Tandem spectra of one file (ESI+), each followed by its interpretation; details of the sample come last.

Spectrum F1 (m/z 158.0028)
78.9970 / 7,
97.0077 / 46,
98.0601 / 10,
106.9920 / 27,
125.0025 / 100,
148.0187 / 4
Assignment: No annotation. Elutes at 1.7 min.

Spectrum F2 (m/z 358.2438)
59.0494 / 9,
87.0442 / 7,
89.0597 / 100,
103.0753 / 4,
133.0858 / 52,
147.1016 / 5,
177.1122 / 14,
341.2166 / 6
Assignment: Fragment formulas: 133.0858 C6H13O3+, 89.0597 C4H9O2+. Ion C15H36NO8+, likely [M+NH4]+ of C15H32O8; structure open. Estimated probability 1.00. Elutes at 1.8 min.
Chance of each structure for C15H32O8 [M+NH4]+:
COCCOCCOCCOCCOCCOCCOCCO (30%)
OCCCOCCOCCOCCOCCOCCOCCO (19%)
CC(O)COCCOCCOCCOCCOCCOCCO (17%)
CC(CO)OCCOCCOCCOCCOCCOCCO (in silico) (3%)
none of these (31%)

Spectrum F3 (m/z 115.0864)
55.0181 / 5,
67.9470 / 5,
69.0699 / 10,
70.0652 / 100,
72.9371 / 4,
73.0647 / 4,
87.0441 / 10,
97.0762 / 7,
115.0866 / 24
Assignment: Peaks explained: 97.0762 C5H9N2+, 70.0652 C4H8N+. The ion is C5H11N2O+. Likely class: Carboxylic acids and derivatives. May be an in-source fragment. Estimated probability 1.00. Elutes at 1.8 min.

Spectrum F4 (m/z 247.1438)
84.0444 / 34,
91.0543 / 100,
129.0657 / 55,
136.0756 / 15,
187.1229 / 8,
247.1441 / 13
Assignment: Peaks explained: 136.0756 C8H10NO+, 129.0657 C5H9N2O2+, 91.0543 C7H7+, 84.0444 C4H6NO+. Best ion formula, uncertain: C14H19N2O2+. Estimated probability 0.75. Elutes at 1.8 min.

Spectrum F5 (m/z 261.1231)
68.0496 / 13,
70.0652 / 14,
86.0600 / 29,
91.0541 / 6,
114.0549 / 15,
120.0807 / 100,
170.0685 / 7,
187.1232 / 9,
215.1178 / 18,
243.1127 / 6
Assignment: Fragments: 120.0807 C8H10N+, 86.0600 C4H8NO+. Formula C14H16N2O3, ion [M+H]+. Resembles cyclo(-L-Phe-D-6-Hyp) (O=C1C(Cc2ccccc2)NC(=O)C2(O)CCCN12) but not peak for peak; possibly an isomer. Could also be cyclo(Phe-4-Hyp) (O=C1NC(Cc2ccccc2)C(=O)N2CC(O)CC12). Elutes at 1.9 min.

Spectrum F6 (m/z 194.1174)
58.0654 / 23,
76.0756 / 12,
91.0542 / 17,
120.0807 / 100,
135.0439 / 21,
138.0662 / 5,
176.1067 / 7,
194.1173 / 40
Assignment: Fragments: 135.0439 C8H7O2+, 120.0807 C8H10N+, 91.0542 C7H7+, 58.0654 C3H8N+. The ion is C11H16NO2+. May be an in-source fragment. Estimated probability 1.00. Elutes at 2.0 min.

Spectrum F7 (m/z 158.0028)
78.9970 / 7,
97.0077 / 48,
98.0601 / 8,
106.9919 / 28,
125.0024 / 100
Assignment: Not annotated. Elutes at 2.0 min.

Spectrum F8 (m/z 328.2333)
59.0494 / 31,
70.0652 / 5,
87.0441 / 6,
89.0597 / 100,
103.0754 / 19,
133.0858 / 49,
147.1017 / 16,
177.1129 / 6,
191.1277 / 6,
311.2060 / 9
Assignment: Fragments: 133.0858 C6H13O3+, 103.0754 C5H11O2+, 89.0597 C4H9O2+, 59.0494 C3H7O+. Ion C14H34NO7+, likely [M+NH4]+ of C14H30O7; structure open. Likely class: Organooxygen compounds. Estimated probability 0.97. Elutes at 2.2 min.
Chance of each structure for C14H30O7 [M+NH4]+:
OCCCOCCOCCOCCOCCOCCCO (10%)
OCCCOCCCOCCOCCOCCOCCO (in silico) (5%)
CC(O)COC(C)COCCOCCOCCOCCO (in silico) (4%)
none of these (81%)

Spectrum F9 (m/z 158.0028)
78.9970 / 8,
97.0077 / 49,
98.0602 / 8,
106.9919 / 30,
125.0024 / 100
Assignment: Not annotated. Elutes at 2.2 min.

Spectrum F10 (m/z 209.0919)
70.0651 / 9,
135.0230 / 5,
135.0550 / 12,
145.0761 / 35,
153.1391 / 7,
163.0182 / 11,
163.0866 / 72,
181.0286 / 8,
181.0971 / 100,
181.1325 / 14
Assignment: Main product ions: 181.0971 C9H13N2O2+, 163.0866 C9H11N2O+, 145.0761 C9H9N2+, 135.0550 C7H7N2O+. Ion C10H13N2O3+, likely [M+H]+ of C10H12N2O3; structure open. Estimated probability 0.96. Elutes at 2.3 min.
Chance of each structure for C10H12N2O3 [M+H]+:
6-(3-hydroxypyrrolidin-1-yl)pyridine-2-carboxylic acid, O=C(O)c1cccc(N2CCC(O)C2)n1 (26%)
none of these (74%)

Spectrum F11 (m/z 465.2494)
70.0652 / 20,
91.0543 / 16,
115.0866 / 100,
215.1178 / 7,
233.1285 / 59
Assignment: Assigned ions: 233.1285 C13H17N2O2+, 115.0866 C5H11N2O+, 70.0652 C4H8N+. The ion is C26H33N4O4+. Likely class: Carboxylic acids and derivatives. Estimated probability 0.98. Elutes at 2.4 min.

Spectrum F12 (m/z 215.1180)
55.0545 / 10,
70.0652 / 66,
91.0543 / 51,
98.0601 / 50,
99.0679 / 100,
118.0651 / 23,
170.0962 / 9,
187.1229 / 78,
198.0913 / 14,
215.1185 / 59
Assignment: Fragments: 187.1229 C12H15N2+, 91.0543 C7H7+, 70.0652 C4H8N+. The ion is C13H15N2O+. Estimated probability 0.99. Elutes at 2.4 min.

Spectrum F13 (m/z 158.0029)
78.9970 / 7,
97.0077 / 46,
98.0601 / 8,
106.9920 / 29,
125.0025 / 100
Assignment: No annotation. Elutes at 2.4 min.

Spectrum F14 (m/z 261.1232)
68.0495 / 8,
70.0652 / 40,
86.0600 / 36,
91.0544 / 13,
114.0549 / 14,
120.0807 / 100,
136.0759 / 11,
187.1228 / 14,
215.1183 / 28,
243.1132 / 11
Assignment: Unknown. Elutes at 2.5 min.

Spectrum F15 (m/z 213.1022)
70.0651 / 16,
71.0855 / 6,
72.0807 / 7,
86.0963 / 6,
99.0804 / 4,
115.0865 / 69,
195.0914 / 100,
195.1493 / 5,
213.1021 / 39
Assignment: Assigned ions: 195.0914 C13H11N2+, 70.0651 C4H8N+. Ion C13H13N2O+, likely [M+H]+ of C13H12N2O; structure open. Estimated probability 0.97. Elutes at 2.6 min.
Chance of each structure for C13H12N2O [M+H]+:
Cordysinin C, CC(O)c1nccc2c1[nH]c1ccccc12 (18%)
none of these (82%)

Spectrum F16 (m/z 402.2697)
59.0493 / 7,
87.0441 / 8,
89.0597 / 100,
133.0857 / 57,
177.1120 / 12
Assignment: Fragment formulas: 133.0857 C6H13O3+, 89.0597 C4H9O2+. Ion C17H40NO9+, likely [M+NH4]+ of C17H36O9; structure open. Likely class: Organooxygen compounds. Estimated probability 0.98. Elutes at 2.6 min.
Chance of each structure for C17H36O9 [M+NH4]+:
COCCOCCOCCOCCOCCOCCOCCOCCO (23%)
OCCOCCOCCOCCCOCCOCCOCCOCCO (in silico) (6%)
OCCOCCOCCCOCCOCCOCCOCCOCCO (in silico) (3%)
none of these (68%)

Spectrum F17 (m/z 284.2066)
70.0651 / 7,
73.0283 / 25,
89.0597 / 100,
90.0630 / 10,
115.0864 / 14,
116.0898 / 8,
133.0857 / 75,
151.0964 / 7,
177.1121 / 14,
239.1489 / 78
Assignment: Fragments: 239.1489 C10H23O6+, 89.0597 C4H9O2+. Ion C12H30NO6+, likely [M+NH4]+ of C12H26O6; structure open. Estimated probability 0.91. Elutes at 2.6 min.
Chance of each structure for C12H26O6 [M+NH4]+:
3,6,9,12,15-Pentaoxaheptadecan-1-ol, CCOCCOCCOCCOCCOCCO (33%)
none of these (67%)

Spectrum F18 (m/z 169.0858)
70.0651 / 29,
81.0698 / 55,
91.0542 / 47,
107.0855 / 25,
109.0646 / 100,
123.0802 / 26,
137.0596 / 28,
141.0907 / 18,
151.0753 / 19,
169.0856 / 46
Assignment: Fragments: 137.0596 C8H9O2+, 109.0646 C7H9O+, 91.0542 C7H7+, 81.0698 C6H9+. Formula C9H12O3 ([M+H]+), rings plus double bonds: 4. No structure assigned. Elutes at 2.6 min.

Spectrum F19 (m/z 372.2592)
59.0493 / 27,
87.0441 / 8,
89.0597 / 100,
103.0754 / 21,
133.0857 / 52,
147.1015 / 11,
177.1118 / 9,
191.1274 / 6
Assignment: Peaks explained: 177.1118 C8H17O4+, 147.1015 C7H15O3+, 133.0857 C6H13O3+, 103.0754 C5H11O2+, 89.0597 C4H9O2+, 59.0493 C3H7O+. Ion C16H38NO8+, likely [M+NH4]+ of C16H34O8; structure open. Estimated probability 0.99. Elutes at 2.6 min.
Chance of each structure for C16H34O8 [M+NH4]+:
COCCOCCOCCOCCOCCOCCOCCOC (8%)
CC(O)COC(C)COCCOCCOCCOCCOCCO (in silico) (6%)
OCCCOCCOCCOCCOCCOCCOCCCO (4%)
none of these (82%)

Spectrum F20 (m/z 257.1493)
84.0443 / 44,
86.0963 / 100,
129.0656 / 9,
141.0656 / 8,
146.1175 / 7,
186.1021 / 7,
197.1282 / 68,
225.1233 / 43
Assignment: Fragments: 225.1233 C11H17N2O3+, 197.1282 C10H17N2O2+, 86.0963 C5H12N+, 84.0443 C4H6NO+. The ion is C12H21N2O4+. Likely class: Carboxylic acids and derivatives. Estimated probability 0.99. Elutes at 2.6 min.
Chance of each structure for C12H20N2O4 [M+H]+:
Pyroglutamylleucine methyl ester, COC(=O)C(CC(C)C)NC(=O)C1CCC(=O)N1 (18%)
none of these (82%)

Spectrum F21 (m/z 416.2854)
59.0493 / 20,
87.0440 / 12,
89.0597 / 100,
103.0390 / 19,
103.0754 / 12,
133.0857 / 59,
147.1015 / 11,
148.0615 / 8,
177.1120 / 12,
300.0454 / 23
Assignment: Peaks explained: 133.0857 C6H13O3+, 103.0390 C4H7O3+, 89.0597 C4H9O2+, 59.0493 C3H7O+. Ion C18H42NO9+, likely [M+NH4]+ of C18H38O9; structure open. Likely class: Organooxygen compounds. Estimated probability 0.97. Elutes at 2.6 min.
Chance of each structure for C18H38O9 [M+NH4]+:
CC(O)COC(C)COCCOCCOCCOCCOCCOCCO (in silico) (13%)
COCCOCCOCCOCCOCCOCCOCCOCCCO (5%)
COCCOCCOCCOCCOCCOCCOCCOCCOC (5%)
CC(CO)OCC(C)OCCOCCOCCOCCOCCOCCO (in silico) (3%)
none of these (74%)

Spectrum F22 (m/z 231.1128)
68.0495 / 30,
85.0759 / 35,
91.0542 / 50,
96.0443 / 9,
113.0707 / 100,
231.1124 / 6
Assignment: Peaks explained: 113.0707 C5H9N2O+, 91.0542 C7H7+, 85.0759 C4H9N2+, 68.0495 C4H6N+. The ion is C13H15N2O2+. Estimated probability 1.00. Elutes at 2.7 min.

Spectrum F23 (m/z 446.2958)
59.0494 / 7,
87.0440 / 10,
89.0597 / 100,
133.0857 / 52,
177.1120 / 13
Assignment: Fragment formulas: 177.1120 C8H17O4+, 133.0857 C6H13O3+, 89.0597 C4H9O2+, 87.0440 C4H7O2+, 59.0494 C3H7O+. Ion C19H44NO10+, likely [M+NH4]+ of C19H40O10; structure open. Estimated probability 0.99. Elutes at 2.7 min.
Chance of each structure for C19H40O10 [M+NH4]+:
CC(O)COCCOCCOCCOCCOCCOCCOCCOCCO (27%)
CC(CO)OCCOCCOCCOCCOCCOCCOCCOCCO (in silico) (9%)
nonaethylene glycol monomethyl ether, COCCOCCOCCOCCOCCOCCOCCOCCOCCO (7%)
OCCCOCCOCCOCCOCCOCCOCCOCCOCCO (in silico) (4%)
none of these (53%)

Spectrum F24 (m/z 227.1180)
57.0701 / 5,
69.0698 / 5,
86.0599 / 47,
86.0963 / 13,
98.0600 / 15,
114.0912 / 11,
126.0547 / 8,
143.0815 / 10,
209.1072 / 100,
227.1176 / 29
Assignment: Fragments: 209.1072 C14H13N2+, 98.0600 C5H8NO+, 86.0599 C4H8NO+. The ion is C14H15N2O+. Estimated probability 0.99. Elutes at 2.7 min.

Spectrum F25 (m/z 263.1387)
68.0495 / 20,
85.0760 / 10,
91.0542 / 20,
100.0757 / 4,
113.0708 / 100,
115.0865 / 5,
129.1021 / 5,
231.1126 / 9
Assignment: Peaks explained: 113.0708 C5H9N2O+, 91.0542 C7H7+, 85.0760 C4H9N2+, 68.0495 C4H6N+. The ion is C14H19N2O3+. Estimated probability 0.97. Elutes at 2.7 min.

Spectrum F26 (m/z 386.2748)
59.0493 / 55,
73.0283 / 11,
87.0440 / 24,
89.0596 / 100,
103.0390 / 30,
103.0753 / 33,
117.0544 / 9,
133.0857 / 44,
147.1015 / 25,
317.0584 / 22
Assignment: Assigned ions: 147.1015 C7H15O3+, 133.0857 C6H13O3+, 103.0753 C5H11O2+, 103.0390 C4H7O3+, 89.0596 C4H9O2+, 59.0493 C3H7O+. Ion C17H40NO8+, likely [M+NH4]+ of C17H36O8; structure open. Estimated probability 0.93. Elutes at 2.7 min.
Chance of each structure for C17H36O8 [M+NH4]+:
CC(CO)OCC(C)OCC(C)OCCOCCOCCOCCO (in silico) (15%)
CCCOCCOCCOCCOCCOCCOCCOCCO (4%)
none of these (81%)

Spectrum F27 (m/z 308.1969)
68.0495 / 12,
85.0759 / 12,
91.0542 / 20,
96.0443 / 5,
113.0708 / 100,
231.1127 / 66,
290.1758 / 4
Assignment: Assigned ions: 231.1127 C13H15N2O2+, 113.0708 C5H9N2O+, 91.0542 C7H7+. Ion C16H26N3O3+; neutral C16H25N3O3, RDBE 6; structure open. Elutes at 2.7 min.

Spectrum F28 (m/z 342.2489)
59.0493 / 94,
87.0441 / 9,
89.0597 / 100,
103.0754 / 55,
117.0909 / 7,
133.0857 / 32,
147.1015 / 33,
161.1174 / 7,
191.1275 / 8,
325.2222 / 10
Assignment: Ion C15H36NO7+, likely [M+NH4]+ of C15H32O7; structure open. Estimated probability 0.99. Elutes at 2.7 min.
Chance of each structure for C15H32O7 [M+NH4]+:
CCOCCOCCOCCOCCOCCOCCOC (11%)
COCCOCCCOCCOCCOCCOCCOC (in silico) (8%)
OCCCOCCCOCCCOCCOCCOCCO (in silico) (3%)
none of these (78%)

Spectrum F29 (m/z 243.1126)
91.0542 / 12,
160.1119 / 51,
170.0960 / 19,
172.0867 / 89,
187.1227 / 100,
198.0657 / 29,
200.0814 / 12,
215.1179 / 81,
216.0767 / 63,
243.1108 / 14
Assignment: Main product ions: 215.1179 C13H15N2O+, 187.1227 C12H15N2+, 170.0960 C12H12N+, 160.1119 C11H14N+. The ion is C14H15N2O2+. Estimated probability 1.00. Elutes at 2.7 min.
Chance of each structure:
cyclo(-L-Phe-D-6-Hyp), O=C1C(Cc2ccccc2)N=C(O)C2(O)CCCN12 as [M+H-H2O]+ (10%)
cyclo(6,7-en-Pro-Phe), O=C1NC(Cc2ccccc2)C(=O)N2CCC=C12 as [M+H]+ (8%)
none of these (82%)

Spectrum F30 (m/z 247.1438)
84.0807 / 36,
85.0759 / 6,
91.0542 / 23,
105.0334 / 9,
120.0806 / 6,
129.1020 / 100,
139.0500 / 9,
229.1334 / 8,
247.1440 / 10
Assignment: The ion is C14H19N2O2+. Likely class: Carboxylic acids and derivatives. Estimated probability 1.00. Elutes at 2.7 min.

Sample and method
Source given for the study: community of bacterial strains
Acquired on: Q Exactive Plus
Preparation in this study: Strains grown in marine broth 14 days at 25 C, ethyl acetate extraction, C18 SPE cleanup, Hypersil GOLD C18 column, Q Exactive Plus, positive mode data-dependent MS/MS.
Setting: sponge outer cup
Material: bacterial culture ethyl acetate extract
Medium: marine broth
Extract: ethyl acetate
Method: Q Exactive Plus, C18, positive mode
Project: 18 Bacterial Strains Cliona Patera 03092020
